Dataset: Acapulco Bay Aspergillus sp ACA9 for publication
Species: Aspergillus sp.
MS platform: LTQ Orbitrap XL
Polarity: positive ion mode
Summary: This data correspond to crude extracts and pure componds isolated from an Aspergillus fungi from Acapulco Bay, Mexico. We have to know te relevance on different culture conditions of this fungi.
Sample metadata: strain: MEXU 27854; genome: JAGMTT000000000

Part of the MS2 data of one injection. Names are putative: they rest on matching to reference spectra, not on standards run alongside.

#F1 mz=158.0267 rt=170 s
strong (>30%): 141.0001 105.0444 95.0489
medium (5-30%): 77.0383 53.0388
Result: Benzenesulfonamide, C6H7NO2S, [M+H]+, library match (level 2). SMILES N=S(=O)(O)c1ccccc1

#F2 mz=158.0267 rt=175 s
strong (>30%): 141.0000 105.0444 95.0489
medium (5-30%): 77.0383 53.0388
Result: Fragments: 141.0000 C6H5O2S+, 95.0489 C6H7O+, 77.0383 C6H5+, 53.0388 C4H5+. Neutral formula C6H7NO2S ([M+H]+); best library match Benzenesulfonamide, SMILES c1ccccc1S(=N)(=O)O. A positional isomer or stereoisomer could give the same spectrum.

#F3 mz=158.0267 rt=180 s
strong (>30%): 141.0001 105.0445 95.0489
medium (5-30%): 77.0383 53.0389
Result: [M+H]+, C6H7NO2S, N=S(=O)(O)c1ccccc1, Benzenesulfonamide [level 2] No standard was run, so an isomer is possible.

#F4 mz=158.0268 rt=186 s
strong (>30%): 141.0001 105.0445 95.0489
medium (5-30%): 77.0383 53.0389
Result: Benzenesulfonamide, C6H7NO2S, [M+H]+, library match (level 2). SMILES N=S(=O)(O)c1ccccc1 Isomers are not excluded.

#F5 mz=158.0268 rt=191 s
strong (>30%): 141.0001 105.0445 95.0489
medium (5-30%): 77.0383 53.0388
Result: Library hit: Benzenesulfonamide; C6H7NO2S; [M+H]+; N=S(=O)(O)c1ccccc1. No standard was run, so an isomer is possible.

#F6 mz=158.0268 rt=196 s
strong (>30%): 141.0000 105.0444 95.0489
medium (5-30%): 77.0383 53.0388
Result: Benzenesulfonamide, C6H7NO2S, [M+H]+, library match (level 2). SMILES N=S(=O)(O)c1ccccc1

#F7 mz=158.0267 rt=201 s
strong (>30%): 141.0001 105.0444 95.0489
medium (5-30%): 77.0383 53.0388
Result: Neutral losses: H3N (ammonia) to 141.0001. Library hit: Benzenesulfonamide; C6H7NO2S; [M+H]+; N=S(=O)(O)c1ccccc1.

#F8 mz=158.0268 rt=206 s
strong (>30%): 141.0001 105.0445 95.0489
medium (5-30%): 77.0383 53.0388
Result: Benzenesulfonamide, C6H7NO2S, [M+H]+, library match (level 2). SMILES O=S(=N)(O)c1ccccc1

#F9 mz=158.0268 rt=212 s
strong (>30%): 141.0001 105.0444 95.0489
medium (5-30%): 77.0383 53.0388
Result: Peaks explained: 141.0001 C6H5O2S+, 95.0489 C6H7O+. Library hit: Benzenesulfonamide; C6H7NO2S; [M+H]+; N=S(=O)(O)c1ccccc1.

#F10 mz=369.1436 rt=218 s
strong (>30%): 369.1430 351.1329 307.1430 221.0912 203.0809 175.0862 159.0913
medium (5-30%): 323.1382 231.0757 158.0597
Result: Ion formula C20H21N2O5+; adduct and structure open. Estimated probability 1.00.

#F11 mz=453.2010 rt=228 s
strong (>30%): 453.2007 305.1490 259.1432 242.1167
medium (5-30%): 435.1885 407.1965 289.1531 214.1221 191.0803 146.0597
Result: Ion C25H29N2O6+, likely [M+H]+ of C25H28N2O6; structure open. Estimated probability 0.94.
Ranked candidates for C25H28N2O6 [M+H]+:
  Seco-PF1233 B carboxylic acid, C=CC(C)(C)C1(CC(NC(=O)C(O)Cc2ccccc2)C(=O)O)C(=O)Nc2c(O)cccc21, p=0.33
  something else, p=0.67

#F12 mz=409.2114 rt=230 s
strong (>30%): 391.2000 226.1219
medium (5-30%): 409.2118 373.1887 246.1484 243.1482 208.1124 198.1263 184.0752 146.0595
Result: Fragments: 391.2000 C24H27N2O3+, 243.1482 C15H19N2O+, 226.1219 C15H16NO+, 184.0752 C12H10NO+. Ion C24H29N2O4+, likely [M+H]+ of C24H28N2O4; structure open. Estimated probability 0.97.

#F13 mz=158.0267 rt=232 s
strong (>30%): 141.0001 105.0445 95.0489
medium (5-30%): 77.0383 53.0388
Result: Benzenesulfonamide, C6H7NO2S, [M+H]+, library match (level 2). SMILES N=S(=O)(O)c1ccccc1

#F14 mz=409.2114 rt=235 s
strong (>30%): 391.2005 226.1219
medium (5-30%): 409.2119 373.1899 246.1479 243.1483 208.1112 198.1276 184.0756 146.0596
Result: Ion C24H29N2O4+, likely [M+H]+ of C24H28N2O4; structure open. Estimated probability 0.97.

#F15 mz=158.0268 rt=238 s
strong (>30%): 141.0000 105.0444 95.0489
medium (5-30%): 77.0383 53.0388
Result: Losses: H3N (ammonia) to 141.0000. Marker ions: 77.0383 phenyl. Level 2: Benzenesulfonamide | C6H7NO2S | [M+H]+ | N=S(=O)(O)c1ccccc1 Stereochemistry is not determined.

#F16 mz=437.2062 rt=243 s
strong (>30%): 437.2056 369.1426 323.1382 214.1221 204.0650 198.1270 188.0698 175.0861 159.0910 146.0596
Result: Assigned ions: 369.1426 C20H21N2O5+, 323.1382 C19H19N2O3+, 214.1221 C14H16NO+. Ion C25H29N2O5+, likely [M+H]+ of C25H28N2O5; structure open. Estimated probability 0.98.
Ranked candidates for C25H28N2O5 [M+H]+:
  9-deoxy-seco-PF1233 B carboxylic acid, C=CC(C)(C)C1(CC(NC(=O)C(O)Cc2ccccc2)C(=O)O)C(=O)Nc2ccccc21, p=0.31
  something else, p=0.69

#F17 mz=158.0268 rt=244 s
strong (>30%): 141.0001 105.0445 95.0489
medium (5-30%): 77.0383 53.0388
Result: Neutral losses: H3N (ammonia) to 141.0001. Level 2: Benzenesulfonamide | C6H7NO2S | [M+H]+ | N=S(=O)(O)c1ccccc1 No standard was run, so an isomer is possible.

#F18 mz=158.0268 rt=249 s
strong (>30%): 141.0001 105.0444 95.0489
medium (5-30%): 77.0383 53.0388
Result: Putatively Benzenesulfonamide (C6H7NO2S, [M+H]+): N=S(=O)(O)c1ccccc1 No standard was run, so an isomer is possible.

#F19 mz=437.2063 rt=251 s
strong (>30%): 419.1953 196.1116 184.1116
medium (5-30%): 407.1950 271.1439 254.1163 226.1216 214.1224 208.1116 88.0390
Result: Ion C25H29N2O5+, likely [M+H]+ of C25H28N2O5; structure open. Estimated probability 0.94.

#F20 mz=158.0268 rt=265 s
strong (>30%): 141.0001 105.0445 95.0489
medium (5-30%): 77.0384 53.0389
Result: Fragment formulas: 141.0001 C6H5O2S+, 95.0489 C6H7O+, 77.0384 C6H5+, 53.0389 C4H5+. [M+H]+, C6H7NO2S, N=S(=O)(O)c1ccccc1, Benzenesulfonamide [level 2]

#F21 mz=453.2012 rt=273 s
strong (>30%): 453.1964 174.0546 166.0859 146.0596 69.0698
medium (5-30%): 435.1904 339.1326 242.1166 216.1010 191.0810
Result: Peaks explained: 174.0546 C10H8NO2+, 166.0859 C9H12NO2+, 146.0596 C9H8NO+, 69.0698 C5H9+. Ion C25H29N2O6+, likely [M+H]+ of C25H28N2O6; structure open. Estimated probability 0.95.

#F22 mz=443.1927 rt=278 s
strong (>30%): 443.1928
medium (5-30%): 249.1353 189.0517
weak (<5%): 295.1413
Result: Ion C25H28N2NaO4+, likely [M+Na]+ of C25H28N2O4; structure open. This ion alone may not settle the call. Estimated probability 0.91.

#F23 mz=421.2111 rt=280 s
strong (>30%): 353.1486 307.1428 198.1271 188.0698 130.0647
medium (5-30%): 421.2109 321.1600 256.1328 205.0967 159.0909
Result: Ion C25H29N2O4+, likely [M+H]+ of C25H28N2O4; structure open. Estimated probability 1.00.
Ranked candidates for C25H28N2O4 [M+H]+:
  4,9-dideoxy-seco-PF1233 B carboxylic acid, C=CC(C)(C)c1[nH]c2ccccc2c1CC(NC(=O)C(O)Cc1ccccc1)C(=O)O, p=0.20
  something else, p=0.80

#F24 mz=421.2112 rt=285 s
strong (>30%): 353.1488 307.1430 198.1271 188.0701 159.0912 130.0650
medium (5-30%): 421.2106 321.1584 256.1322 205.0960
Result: Ion C25H29N2O4+, likely [M+H]+ of C25H28N2O4; structure open. Class: Carboxylic acids and derivatives. Estimated probability 1.00.
Ranked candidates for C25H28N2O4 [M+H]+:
  4,9-dideoxy-seco-PF1233 B carboxylic acid, C=CC(C)(C)c1[nH]c2ccccc2c1CC(NC(=O)C(O)Cc1ccccc1)C(=O)O, p=0.20
  something else, p=0.80

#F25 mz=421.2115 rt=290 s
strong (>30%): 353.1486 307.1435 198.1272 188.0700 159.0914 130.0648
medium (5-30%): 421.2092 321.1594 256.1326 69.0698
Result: Main product ions: 353.1486 C20H21N2O4+, 307.1435 C19H19N2O2+, 198.1272 C14H16N+, 188.0700 C11H10NO2+, 159.0914 C10H11N2+, 130.0648 C9H8N+. Ion C25H29N2O4+, likely [M+H]+ of C25H28N2O4; structure open. Class: Carboxylic acids and derivatives. Estimated probability 1.00.
Ranked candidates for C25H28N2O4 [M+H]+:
  4,9-dideoxy-seco-PF1233 B carboxylic acid, C=CC(C)(C)c1[nH]c2ccccc2c1CC(NC(=O)C(O)Cc1ccccc1)C(=O)O, p=0.20
  something else, p=0.80

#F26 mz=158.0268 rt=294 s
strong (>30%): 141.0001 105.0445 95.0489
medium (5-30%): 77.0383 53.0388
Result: The precursor loses H3N (ammonia) to 141.0001. Diagnostic: 77.0383 phenyl. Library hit: Benzenesulfonamide; C6H7NO2S; [M+H]+; N=S(=O)(O)c1ccccc1.

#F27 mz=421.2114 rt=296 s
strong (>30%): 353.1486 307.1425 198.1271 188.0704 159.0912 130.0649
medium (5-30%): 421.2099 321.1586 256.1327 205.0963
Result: Ion C25H29N2O4+, likely [M+H]+ of C25H28N2O4; structure open. Estimated probability 1.00.
Ranked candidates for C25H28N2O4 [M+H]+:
  4,9-dideoxy-seco-PF1233 B carboxylic acid, C=CC(C)(C)c1[nH]c2ccccc2c1CC(NC(=O)C(O)Cc1ccccc1)C(=O)O, p=0.20
  something else, p=0.80

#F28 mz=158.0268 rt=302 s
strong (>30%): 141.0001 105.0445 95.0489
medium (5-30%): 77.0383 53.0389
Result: [M+H]+, C6H7NO2S, N=S(=O)(O)c1ccccc1, Benzenesulfonamide [level 2]

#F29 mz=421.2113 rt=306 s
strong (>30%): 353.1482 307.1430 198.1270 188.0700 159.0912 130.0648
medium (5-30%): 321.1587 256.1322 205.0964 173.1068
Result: Peaks explained: 307.1430 C19H19N2O2+, 198.1270 C14H16N+. Ion C25H29N2O4+, likely [M+H]+ of C25H28N2O4; structure open. Estimated probability 0.93.

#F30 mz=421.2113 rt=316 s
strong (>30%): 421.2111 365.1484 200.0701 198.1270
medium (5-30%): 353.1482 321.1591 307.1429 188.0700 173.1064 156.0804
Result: Ion C25H29N2O4+, likely [M+H]+ of C25H28N2O4; structure open. Estimated probability 0.95.
Ranked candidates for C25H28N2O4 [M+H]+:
  4,9-dideoxy-seco-PF1233 B carboxylic acid, C=CC(C)(C)c1[nH]c2ccccc2c1CC(NC(=O)C(O)Cc1ccccc1)C(=O)O, p=0.19
  something else, p=0.81

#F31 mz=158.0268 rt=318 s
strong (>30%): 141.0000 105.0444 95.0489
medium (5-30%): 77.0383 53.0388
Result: Neutral losses: H3N (ammonia) to 141.0000. Neutral formula C6H7NO2S ([M+H]+); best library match Benzenesulfonamide, SMILES N=S(=O)(O)c1ccccc1.

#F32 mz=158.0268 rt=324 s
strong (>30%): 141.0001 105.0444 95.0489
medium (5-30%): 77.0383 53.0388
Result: [M+H]+ of Benzenesulfonamide (C6H7NO2S); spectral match. N=S(=O)(O)c1ccccc1

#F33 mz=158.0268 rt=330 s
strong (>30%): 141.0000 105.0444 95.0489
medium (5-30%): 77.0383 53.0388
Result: [M+H]+, C6H7NO2S, c1ccccc1S(=N)(=O)O, Benzenesulfonamide [level 2]

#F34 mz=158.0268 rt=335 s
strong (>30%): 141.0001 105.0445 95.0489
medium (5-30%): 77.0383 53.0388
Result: Putatively Benzenesulfonamide (C6H7NO2S, [M+H]+): S(=N)(=O)(O)c1ccccc1 A positional isomer or stereoisomer could give the same spectrum.

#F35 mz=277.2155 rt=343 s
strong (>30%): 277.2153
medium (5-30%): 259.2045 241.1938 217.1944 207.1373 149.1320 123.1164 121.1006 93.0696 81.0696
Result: Peaks explained: 217.1944 C16H25+, 207.1373 C13H19O2+. Ion formula C18H29O2+; adduct and structure open. Estimated probability 1.00.

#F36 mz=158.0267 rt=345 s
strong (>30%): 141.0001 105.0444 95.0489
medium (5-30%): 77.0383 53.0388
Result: Benzenesulfonamide, C6H7NO2S, [M+H]+, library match (level 2). SMILES N=S(=O)(O)c1ccccc1 Regioisomers cannot be ruled out by MS2.

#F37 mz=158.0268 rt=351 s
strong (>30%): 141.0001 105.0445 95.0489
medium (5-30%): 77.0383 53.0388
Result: Fragment formulas: 141.0001 C6H5O2S+, 95.0489 C6H7O+, 77.0383 C6H5+, 53.0388 C4H5+. C6H7NO2S, seen as [M+H]+. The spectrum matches Benzenesulfonamide, S(=N)(=O)(O)c1ccccc1 (MSI level 2). A positional isomer or stereoisomer could give the same spectrum.

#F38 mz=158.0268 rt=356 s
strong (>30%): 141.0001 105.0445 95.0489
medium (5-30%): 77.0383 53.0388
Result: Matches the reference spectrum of Benzenesulfonamide. Formula C6H7NO2S, ion [M+H]+, structure N=S(=O)(O)c1ccccc1. A positional isomer or stereoisomer could give the same spectrum.
